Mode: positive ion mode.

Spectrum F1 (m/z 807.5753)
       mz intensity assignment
 415.2811      1000
 608.4203       277
 416.2844       228
 807.5746       224 C48H80NaO8+ precursor
 608.9210       212
 433.2926       205
 357.2783       201 C24H37O2+
 609.4223        99
 358.2814        83
 449.2559        71
 434.2939        44
 413.2646        40
 417.2891        38
 467.2658        37
 805.5307        29
 431.2451        28
 609.9260        21
Result: Composition C48H80NaO8+; not identified further. Estimated probability 1.00. Retention time: 385 s.

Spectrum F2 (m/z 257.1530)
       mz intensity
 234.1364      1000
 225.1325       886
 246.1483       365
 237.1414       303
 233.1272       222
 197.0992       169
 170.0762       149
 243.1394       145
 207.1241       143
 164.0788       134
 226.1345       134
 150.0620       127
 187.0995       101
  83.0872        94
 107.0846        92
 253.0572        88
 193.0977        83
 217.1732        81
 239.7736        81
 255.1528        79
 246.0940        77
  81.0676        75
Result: Not annotated. Retention time: 388 s.

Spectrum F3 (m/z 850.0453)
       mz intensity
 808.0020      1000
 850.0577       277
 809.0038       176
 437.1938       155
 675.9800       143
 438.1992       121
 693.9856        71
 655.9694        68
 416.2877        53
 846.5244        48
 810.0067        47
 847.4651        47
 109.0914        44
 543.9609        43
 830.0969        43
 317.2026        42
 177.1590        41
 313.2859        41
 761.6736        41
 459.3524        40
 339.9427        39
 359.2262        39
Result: Not annotated. Retention time: 390 s.

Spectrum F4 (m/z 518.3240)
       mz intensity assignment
 518.3258      1000 C26H49NO7P+ precursor
 184.0724       570 C5H15NO4P+
 104.1060       236 C5H14NO+
 264.2716        88
 133.0994        52
 476.4067        49
 501.2985        49
  86.0971        48
 413.2354        48
 515.3187        48
 515.3611        48
  96.0903        46
 515.2637        46
 479.2137        45
 486.3468        45
 432.2885        43
 289.1374        41
 500.3084        40
 513.5375        39
 321.0489        38
 185.0759        37
 335.2572        36 C21H35O3+ (loss of C5H14NO4P)
Result: Lipid: LPC 18:3 (C26H48NO7P, [M+H]+). Retention time: 390 s.

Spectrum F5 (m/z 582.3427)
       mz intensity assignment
 192.0651      1000 C10H10NO3+
 146.0590       540 C9H8NO+
 355.2615       373 C24H35O2+
 174.0532       215 C10H8NO2+
 356.2645        79
 582.3438        73 C34H48NO7+ precursor
 239.1806        60
 193.0693        55
 147.1154        52 C11H15+
 147.0599        49
 245.1497        42
 564.3259        42
 175.0579        42
 159.1179        35
 273.1871        35
 192.0209        34
 337.2494        28
 247.1666        26
 128.0469        26
 200.1525        26
 227.1410        23
 255.2108        22
Result: Ion C34H48NO7+, likely [M+H]+ of C34H47NO7; structure open. Class: Steroids and steroid derivatives. Estimated probability 0.93. Retention time: 398 s.
Structure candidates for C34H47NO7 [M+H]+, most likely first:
CC(CCC(=O)O)C1CCC2C3C(O)CC4CC(OC(=O)CC5C(=O)Nc6ccccc65)CCC4(C)C3CC(O)C12C (in silico) 0.17
not listed 0.83

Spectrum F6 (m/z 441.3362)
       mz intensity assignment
 441.3356      1000 C29H45O3+ precursor
 423.3253       621 C29H43O2+ (loss of H2O)
 439.3578       530
 177.1628       364 C13H21+
 203.1775       216 C15H23+
 205.1945       213 C15H25+
 191.1772       212
  95.0837       173
 247.1684       165 C16H23O2+ (loss of C13H22O)
 201.1629       164 C15H21+
 395.3338       147
 189.1638       142 C14H21+
 109.1012       133  C8H13+
 424.3286       131
 422.2678       127
 147.1163       116 C11H15+
 233.1517       115 C15H21O2+
 187.1454       109
 299.2624       109
 145.1005       106 C11H13+
 175.1445       103
 159.1163       103 C12H15+
Result: Composition C29H45O3+; not identified further. Estimated probability 0.97. Retention time: 402 s.

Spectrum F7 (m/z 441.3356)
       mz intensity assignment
 441.3355      1000 C29H45O3+ precursor
 423.3260       464 C29H43O2+ (loss of H2O)
 299.2575       463 C18H35O3+ (loss of C11H10)
 424.3293       217
 191.1785       212 C14H23+
 177.1623       177 C13H21+
 439.3565       171
 189.1629       140 C14H21+
 161.1299       130
 205.1938       120 C15H25+
 203.1775       119 C15H23+
 247.1699       119
 395.3292       119 C28H43O+ (loss of CH2O2)
 422.2663       110
 159.1178       109
 123.1163       108  C9H15+
 219.1401       107
 119.0847       102  C9H11+
 291.1939        99 C18H27O3+ (loss of C11H18)
 187.1469        99 C14H19+
 175.1474        99 C13H19+
 149.1308        98 C11H17+
Result: Composition C29H45O3+; not identified further. Estimated probability 0.99. Retention time: 404 s.

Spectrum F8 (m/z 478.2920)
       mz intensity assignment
 337.2736      1000 C21H37O3+ (loss of C2H8NO4P)
 478.2889       191 C23H45NO7P+ precursor
 338.2769       154
 441.3326        88
 423.3248        74
 459.2057        53
 161.1344        49
 337.2260        47
 227.1821        44
  97.1023        43
 420.0760        42
 131.0835        41
 337.1933        41
  95.0820        40
 378.2262        38
 461.7649        38
 203.1777        38
 207.1771        38
 411.0109        38
 289.0914        37
 307.2742        33
 460.3351        33
Result: lysophosphatidylethanolamine; LPE 18:2; C23H44NO7P; [M+H]+. The chain is known only by its carbons and double bonds. Retention time: 406 s.

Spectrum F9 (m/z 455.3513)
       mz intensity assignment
 455.3512      1000 C30H47O3+ precursor
 437.3401       598 C30H45O2+ (loss of H2O)
 261.1836       349 C17H25O2+ (loss of C13H22O)
 438.3483       183 C30H46O2+•
 419.3308       171 C30H43O+ (loss of 2 H2O)
  95.0845       161  C7H11+
 135.1149       115
 193.1569       111 C13H21O+
 109.1003       105  C8H13+
 119.0846       100  C9H11+
 301.2165        94
 207.1736        92 C14H23O+
 231.1729        88 C16H23O+
 243.1716        86
 189.1626        84 C14H21+
 289.2078        81
 187.1454        80
 441.3384        75
 175.1450        73
 149.1321        72 C11H17+
 213.1606        68
 139.1100        68
Result: Composition C30H47O3+; not identified further. Class: Prenol lipids. Estimated probability 1.00. Retention time: 407 s.

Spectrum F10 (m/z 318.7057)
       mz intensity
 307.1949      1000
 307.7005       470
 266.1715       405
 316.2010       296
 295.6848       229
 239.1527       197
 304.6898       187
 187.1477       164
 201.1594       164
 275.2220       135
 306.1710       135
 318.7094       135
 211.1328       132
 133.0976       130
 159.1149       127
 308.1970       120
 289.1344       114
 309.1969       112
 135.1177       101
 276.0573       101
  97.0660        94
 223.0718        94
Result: Not annotated. Retention time: 418 s.

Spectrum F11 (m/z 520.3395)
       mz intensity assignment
 520.3391      1000 C26H51NO7P+ precursor
 184.0724       424 C5H15NO4P+
 104.1065       137 C5H14NO+
 124.9979        31
 502.3293        23 C26H49NO6P+ (loss of H2O)
 185.0753        20
  86.0970        19
 337.2754        14
 517.3306        11
 503.3276        11
Result: Fragments are those of a lysophosphatidylcholine. Mass fits LPC 18:2, C26H50NO7P, as [M+H]+. Double-bond position and branching are not determined. Retention time: 420 s.

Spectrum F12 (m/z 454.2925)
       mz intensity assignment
 313.2733      1000 C19H37O3+ (loss of C2H8NO4P)
 439.3566       421
 421.3467       281
 203.1778       243 C15H23+
 135.1181       232
 133.1005       225 C10H13+
 149.1309       216 C11H17+
 161.1303       201
  95.0845       198  C7H11+
 263.1989       196
 111.0804       188 C7H11O+
 147.1156       185 C11H15+
 159.1165       184 C12H15+
 201.1628       165 C15H21+
 177.1642       163
 189.1640       147
 121.0996       146
 173.1323       146 C13H17+
 109.1015       144  C8H13+
 314.2771       140
 119.0860       138
 193.1574       127 C13H21O+
Result: [M+H]+ of LPE 16:0, C21H44NO7P (rule-based lipid annotation). Branching and the place of the chain on the backbone are not determined. Retention time: 420 s.

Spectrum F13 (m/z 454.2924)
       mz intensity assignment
 313.2732      1000 C19H37O3+ (loss of C2H8NO4P)
 439.3547       249
 314.2753       151
 135.1160       118 C10H15+
 454.2921       117 C21H45NO7P+ precursor
 421.3425       114
 193.1584       113 C13H21O+
 219.1735        88 C15H23O+
 311.2603        86
  95.0839        82
 201.1639        82 C15H21+
 149.1298        79
 175.1459        75
 177.1667        64
 207.1733        64 C14H23O+
 109.1005        64  C8H13+
 452.2772        63
 147.1156        59 C11H15+
 189.1604        58
 233.1858        57
 203.1785        57 C15H23+
 121.1006        56  C9H13+
Result: LPE 16:0, C21H44NO7P, [M+H]+; lysophosphatidylethanolamine by its class-specific fragments. Retention time: 421 s.

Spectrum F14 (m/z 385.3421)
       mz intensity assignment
 385.3426      1000 C22H45N2O3+ precursor
  84.0806       569 C5H10N+
 130.0856       156 C6H12NO2+
 383.3012       125
 109.1001        61  C8H13+
 250.8156        59
 383.2208        59
 291.2388        55
 367.7800        55
 269.2097        53 C16H29O3+ (loss of C6H16N2)
 121.1056        51
 270.9874        51
 242.9921        50
 272.9542        50
  85.0776        48
 199.0143        48
 223.1440        48
 297.0575        48
 368.3159        48 C22H42NO3+ (loss of NH3)
 130.1172        46
 132.0900        46
 205.1208        46 C13H17O2+ (loss of C9H28N2O)
Result: Composition C22H45N2O3+; not identified further. Class: Carboxylic acids and derivatives. May be an in-source fragment. Estimated probability 0.97. Retention time: 421 s.

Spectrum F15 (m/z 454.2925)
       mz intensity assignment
 313.2738      1000 C19H37O3+ (loss of C2H8NO4P)
 314.2774       159
 439.3547       149
 421.3395       110
 454.2938       105 C21H45NO7P+ precursor
 311.2590        87
 135.1154        81 C10H15+
 121.1005        70  C9H13+
 207.1744        61 C14H23O+
 431.2178        55
 193.1555        52
 245.1896        51 C17H25O+
 263.2005        51
 189.1678        48
 203.1824        48
 185.1354        46
 149.1322        44 C11H17+
 159.1167        43 C12H15+
 427.3640        42
 452.2763        42
 111.0811        41
 452.2314        41
Result: Fragments are those of a lysophosphatidylethanolamine. Mass fits LPE 16:0, C21H44NO7P, as [M+H]+. Retention time: 422 s.

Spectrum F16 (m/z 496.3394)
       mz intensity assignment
 184.0724      1000 C5H15NO4P+
 496.3406       402 C24H51NO7P+ precursor
 124.9995       109 C2H6O4P+
 185.0759        71
 313.2693        30
 478.3255        28
  86.0959        24
Result: Composition C24H51NO7P+; not identified further. Class: Glycerophospholipids. Estimated probability 0.99. Retention time: 425 s.

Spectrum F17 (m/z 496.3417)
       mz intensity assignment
 184.0725      1000 C5H15NO4P+
 496.3400       678 C24H51NO7P+ precursor
 313.2715        73 C19H37O3+ (loss of C5H14NO4P)
 185.0747        57
 478.3285        36
 124.9963        31
 493.2595        29
Result: Composition C24H51NO7P+; not identified further. Estimated probability 0.99. Retention time: 425 s.

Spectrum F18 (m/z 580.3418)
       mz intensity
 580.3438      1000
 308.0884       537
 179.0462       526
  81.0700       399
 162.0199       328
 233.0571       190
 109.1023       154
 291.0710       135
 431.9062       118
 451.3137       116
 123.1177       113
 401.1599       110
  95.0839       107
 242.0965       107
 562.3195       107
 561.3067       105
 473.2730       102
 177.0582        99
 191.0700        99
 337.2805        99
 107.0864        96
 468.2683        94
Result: No confident match or formula. Retention time: 425 s.

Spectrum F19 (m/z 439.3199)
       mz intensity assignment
 439.3195      1000 C29H43O3+ precursor
 177.1633       539 C13H21+
 203.1774       461 C15H23+
 191.1818       311
 163.1471       290 C12H19+
 189.1635       266 C14H21+
 205.1926       257
 149.1316       222 C11H17+
 175.1439       204
 261.1860       204
 147.1154       193 C11H15+
 289.1775       173 C18H25O3+ (loss of C11H18)
  81.0697       169   C6H9+
 135.1149       160
 171.1176       157
 165.1639       155 C12H21+
 145.1009       149 C11H13+
 437.2366       142
 121.1012       137  C9H13+
 231.1377       135 C15H19O2+
 217.1538       126
 421.3073       126 C29H41O2+ (loss of H2O)
Result: Composition C29H43O3+; not identified further. Estimated probability 0.93. Retention time: 433 s.

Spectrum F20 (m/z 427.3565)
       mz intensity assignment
 427.3571      1000 C29H47O2+ precursor
 205.1580       595 C14H21O+
 189.1622       441 C14H21+
 409.3469       418
 207.1739       409 C14H23O+
 193.1571       406 C13H21O+
 175.1474       379 C13H19+
 219.1721       331
 177.1641       309
 201.1633       299 C15H21+
 119.0837       285
 121.0992       250
 133.0992       242
 161.1316       241 C12H17+
 233.1924       236
 147.1157       197 C11H15+
 221.1896       189 C15H25O+
 215.1771       186
 203.1759       168
 159.1157       154 C12H15+
 163.1489       136
 173.1288       133
Result: Composition C29H47O2+; not identified further. Class: Prenol lipids. Estimated probability 1.00. Retention time: 436 s.

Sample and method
Species: Mus musculus
Instrument: maXis
Preparation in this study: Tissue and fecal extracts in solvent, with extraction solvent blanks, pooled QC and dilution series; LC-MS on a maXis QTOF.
Treatment: control with PIC
Material: feces
Project: CalTech murine model autism study
